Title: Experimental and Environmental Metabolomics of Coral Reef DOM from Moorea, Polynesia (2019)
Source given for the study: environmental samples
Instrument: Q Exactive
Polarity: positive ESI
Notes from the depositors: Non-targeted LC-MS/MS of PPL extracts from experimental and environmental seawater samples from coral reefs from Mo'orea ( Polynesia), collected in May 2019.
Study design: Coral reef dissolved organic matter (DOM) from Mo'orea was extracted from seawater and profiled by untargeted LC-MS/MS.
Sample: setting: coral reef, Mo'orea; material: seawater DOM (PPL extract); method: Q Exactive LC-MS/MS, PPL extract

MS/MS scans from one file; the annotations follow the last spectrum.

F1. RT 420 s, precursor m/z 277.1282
157.0495;100 C7H9O4+ / 133.0495;18 C5H9O4+ / 129.0182;11 C5H5O4+ / 105.0183;7 C3H5O4+ / 139.0026;4 / 203.0913;4 C9H15O5+ loss of C3H6O2 / 115.0389;3 C5H7O3+ / 157.0149;2 / 185.0444;2 / 111.0076;2 C5H3O3+ / 87.0077;1 C3H3O3+
F2. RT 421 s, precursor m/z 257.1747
193.1587;100 C13H21O+ loss of CH2O2 + H2O / 175.1482;91 C13H19+ loss of CH6O4 / 107.0856;68 C8H11+ / 239.1642;45 C14H23O3+ loss of H2O / 135.1168;43 C10H15+ / 133.1012;38 C10H13+ / 221.1537;35 C14H21O2+ loss of 2 H2O / 105.0700;33 C8H9+ / 151.1118;17 C10H15O+ / 119.0856;15 C9H11+ / 211.1693;12 C13H23O2+ loss of CH2O2 / 95.0856;11 C7H11+ / 81.0700;9 C6H9+ / 123.1168;8 C9H15+ / 121.1012;8 / 93.0700;7 C7H9+ / 125.0962;6 C8H13O+ / 109.1013;6 C8H13+
F3. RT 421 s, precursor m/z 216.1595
170.1176;100 C9H16NO2+ loss of C2H6O / 86.0965;94 C5H12N+ / 128.1070;64 C7H14NO+ (piece *CN(CCCC)C(C)=O) / 174.1488;12 C9H20NO2+ loss of C2H2O / 216.1587;4 C11H22NO3+ (precursor) / 86.0602;2 / 181.0859;1
F4. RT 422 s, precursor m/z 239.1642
107.0855;100 C8H11+ / 175.1482;97 C13H19+ loss of CH2O2 + H2O / 193.1587;72 C13H21O+ loss of CH2O2 / 135.1168;59 C10H15+ / 133.1012;46 C10H13+ / 105.0699;42 C8H9+ / 221.1536;40 C14H21O2+ loss of H2O / 167.1067;30 C10H15O2+ loss of C4H8O / 119.0855;27 C9H11+ / 121.1012;23 / 161.1326;21 C12H17+ loss of C2H6O3 / 239.1638;21 C14H23O3+ (precursor) / 95.0855;19 C7H11+ / 149.0961;17 C10H13O+ loss of C4H10O2 / 81.0700;16 C6H9+ / 151.1117;16 C10H15O+ loss of C4H8O2 / 179.1430;15 C12H19O+ loss of C2H4O2 / 123.1168;13 C9H15+
F5. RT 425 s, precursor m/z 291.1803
215.1279;100 C11H19O4+ loss of C3H8O2 / 197.1172;28 C11H17O3+ loss of C3H10O3 / 273.1697;19 C14H25O5+ loss of H2O / 125.0961;15 C8H13O+ / 97.1012;15 C7H13+ / 199.1328;11 C11H19O3+ loss of C3H8O3 / 103.0754;10 C5H11O2+ / 99.0441;10 C5H7O2+ / 229.1434;8 C12H21O4+ loss of C2H6O2 / 189.1122;5 C9H17O4+ / 107.0855;5 C8H11+ / 83.0856;4 C6H11+ / 109.1012;4 C8H13+ / 135.0804;2 / 79.0544;2 / 173.1173;2 / 171.1018;2 / 81.0700;2
F6. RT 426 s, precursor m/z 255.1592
111.0440;100 C6H7O2+ / 121.1011;17 / 219.1380;12 C14H19O2+ loss of 2 H2O / 159.1169;12 C12H15+ loss of C2H8O4 / 83.0493;10 C5H7O+ / 119.0855;9 C9H11+ / 129.0546;5 C6H9O3+ / 183.1168;5 C14H15+ loss of H8O4 / 201.1273;5 C14H17O+ loss of 3 H2O / 179.1066;4 C11H15O2+ loss of C3H8O2 / 157.1012;4 C12H13+ loss of C2H10O4 / 133.1011;4 C10H13+ / 81.0700;4 C6H9+ / 109.1012;4 / 161.0961;4 / 237.1485;3 / 173.1325;3 / 177.1272;3
F7. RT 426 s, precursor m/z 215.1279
215.1279;100 C11H19O4+ (precursor) / 97.1012;19 C7H13+ / 125.0962;15 C8H13O+ loss of C3H6O3 / 83.0857;7 C6H11+ / 107.0855;5 C8H11+ / 79.0545;3 C6H7+ / 81.0701;2 C6H9+ / 189.1123;2 C9H17O4+ loss of C2H2 / 135.0804;2 C9H11O+ loss of C2H8O3 / 187.0155;2 / 109.1013;2 C8H13+ / 93.0700;1 C7H9+ / 175.0157;1 / 99.0440;1 C5H7O2+ / 171.1019;1 C9H15O3+ loss of C2H4O / 197.1169;1 C11H17O3+ loss of H2O / 153.0909;1 C9H13O2+ loss of C2H6O2 / 117.0699;1 C9H9+ loss of C2H10O4
F8. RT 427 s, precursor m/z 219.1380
159.1170;100 C12H15+ loss of C2H4O2 / 219.1381;73 C14H19O2+ (precursor) / 157.1014;33 C12H13+ loss of C2H6O2 / 161.0963;23 C11H13O+ loss of C3H6O / 201.1274;21 C14H17O+ loss of H2O / 183.1170;21 C14H15+ loss of 2 H2O / 201.0912;20 / 173.1326;20 C13H17+ loss of CH2O2 / 159.0809;18 C11H11O+ loss of C3H8O / 131.0856;17 C10H11+ loss of C4H8O2 / 105.0700;15 C8H9+ / 119.0856;15 C9H11+ / 121.1012;14 / 145.1013;9 C11H13+ loss of C3H6O2 / 177.0912;8 C11H13O2+ loss of C3H6 / 111.0441;8 C6H7O2+ / 177.1274;8 C12H17O+ loss of C2H2O / 155.0857;8 C12H11+ loss of C2H8O2
F9. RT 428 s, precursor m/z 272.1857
111.0441;100 C6H7O2+ / 219.1381;31 C14H19O2+ loss of 2 H2O + NH3 / 237.1486;24 C14H21O3+ loss of H2O + NH3 / 121.1012;20 / 159.1169;15 C12H15+ / 201.1274;9 C14H17O+ loss of H9NO3 / 119.0855;9 C9H11+ / 83.0493;7 C5H7O+ / 129.0546;7 C6H9O3+ / 183.1169;7 C14H15+ loss of H11NO4 / 179.1067;7 C11H15O2+ loss of C3H11NO2 / 157.1013;5 C12H13+ / 81.0701;5 C6H9+ / 161.0962;5 C11H13O+ / 177.1273;5 C12H17O+ loss of C2H9NO3 / 133.1012;5 C10H13+ / 99.0441;4 C5H7O2+ / 109.1012;4 C8H13+
F10. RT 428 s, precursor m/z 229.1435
229.1435;100 C12H21O4+ (precursor) / 125.0962;28 C8H13O+ / 107.0857;22 C8H11+ / 147.1170;21 C11H15+ loss of CH6O4 / 109.1013;21 C8H13+ / 97.1012;20 C7H13+ / 81.0700;18 C6H9+ / 95.0856;18 C7H11+ / 165.1273;15 C11H17O+ loss of CH2O2 + H2O / 99.0441;14 C5H7O2+ / 133.1012;13 C10H13+ loss of C2H8O4 / 152.1153;13 / 93.0699;13 C7H9+ / 123.1168;13 C9H15+ / 193.1225;12 C12H17O2+ loss of 2 H2O / 85.0650;11 C5H9O+ / 211.1329;11 C12H19O3+ loss of H2O / 83.0857;11 C6H11+
F11. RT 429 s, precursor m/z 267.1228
133.0284;100 C8H5O2+ / 117.0910;26 C6H13O2+ / 177.0547;17 C10H9O3+ loss of C4H10O2 / 167.1067;4 C10H15O2+ / 101.0597;4 C5H9O2+ / 89.0598;4 / 249.1492;4 / 231.1382;3 / 99.0441;2 / 105.0336;2 / 207.1380;2 / 123.0804;2 / 95.0491;2 / 189.1275;2 / 191.1066;2 / 125.0961;1 / 109.0648;1 / 107.0855;1
F12. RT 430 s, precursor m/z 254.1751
236.1646;100 C14H22NO2+ loss of H2O / 96.0808;58 C6H10N+ / 123.0804;54 / 114.0914;21 C6H12NO+ / 95.0856;18 C7H11+ / 254.1731;11 C14H24NO3+ (precursor) / 126.0913;5 C7H12NO+ / 98.0964;4 C6H12N+ / 219.1380;4 C14H19O2+ loss of H2O + NH3 / 218.1537;4 / 79.0544;3 / 177.0911;3 / 208.1695;2 / 105.0699;2 / 81.0700;1 / 226.1803;1 / 137.0961;1 / 93.0699;1

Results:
F1 (277.1282): Level 2: Triethyl citrate | C12H20O7 | [M+H]+ | CCOC(=O)CC(O)(CC(=O)OCC)C(=O)OCC. (Organic acids and derivatives > Carboxylic acids and derivatives)
F2 (257.1747): The ion is C14H25O4+.
F3 (216.1595): C11H21NO3, seen as [M+H]+; assigned to Ethyl 3-(N-butylacetamido)propionate, CCCCN(CCC(=O)OCC)C(C)=O. Likely class: Carboxylic acids and derivatives.
Possible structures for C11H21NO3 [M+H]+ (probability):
  Ethyl 3-(N-butylacetamido)propionate, CCCCN(CCC(=O)OCC)C(C)=O 0.96
  none of these 0.04
F4 (239.1642): The ion is C14H23O3+. Possibly an in-source product of F2.
F5 (291.1803): Likely formula C14H26O6 ([M+H]+, ion C14H27O6+).
Possible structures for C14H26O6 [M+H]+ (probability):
  O=C(CCCCCCCC(=O)OCCCO)OCCO (in silico) 0.10
  COCCOCCOC(=O)CCCCCCCC(=O)O (in silico) 0.05
  none of these 0.85
F6 (255.1592): The ion is C14H23O4+.
F7 (215.1279): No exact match. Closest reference: Azelaic acid, O=C(O)CCCCCCCC(=O)O ([M+H]+ 189.1121), shifted by +26.0157 (+C2H2). That gives C11H18O4 ([M+H]+). Suggests C2H2 more (two carbons and a double bond). The link is tentative. Possibly an in-source product of F5.
F8 (219.1380): The ion is C14H19O2+. May be an in-source fragment. Possibly an in-source product of F9.
F9 (272.1857): The ion is C14H26NO4+.
F10 (229.1435): Likely formula C12H20O4 ([M+H]+, ion C12H21O4+).
F11 (267.1228): Likely formula C14H18O5 ([M+H]+, ion C14H19O5+).
F12 (254.1751): The ion is C14H24NO3+.
